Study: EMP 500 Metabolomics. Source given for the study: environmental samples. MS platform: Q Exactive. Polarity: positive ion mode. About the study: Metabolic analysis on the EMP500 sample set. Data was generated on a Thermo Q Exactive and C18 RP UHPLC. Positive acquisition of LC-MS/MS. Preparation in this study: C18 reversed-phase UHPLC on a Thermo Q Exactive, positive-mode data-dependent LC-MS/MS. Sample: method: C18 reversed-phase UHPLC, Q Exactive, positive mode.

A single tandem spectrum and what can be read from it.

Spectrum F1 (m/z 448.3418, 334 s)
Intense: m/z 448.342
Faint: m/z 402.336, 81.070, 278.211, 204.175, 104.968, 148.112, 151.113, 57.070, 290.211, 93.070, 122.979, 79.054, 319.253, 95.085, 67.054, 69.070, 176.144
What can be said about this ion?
The ion is C27H46NO4+.
Assigned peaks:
  m/z 57.070 C4H9+
  m/z 67.054 C5H7+
  m/z 69.070 C5H9+
  m/z 79.054 C6H7+
  m/z 81.070 C6H9+
  m/z 93.070 C7H9+
  m/z 95.085 C7H11+
  m/z 148.112 C10H14N+
  m/z 151.113 C10H15O+
  m/z 176.144 C12H18N+
  m/z 204.175 C14H22N+
  m/z 278.211 C17H28NO2+
  m/z 290.211 C18H28NO2+
  m/z 402.336 C26H44NO2+ (CH2O2 lost)
  m/z 448.342 C27H46NO4+ (precursor)
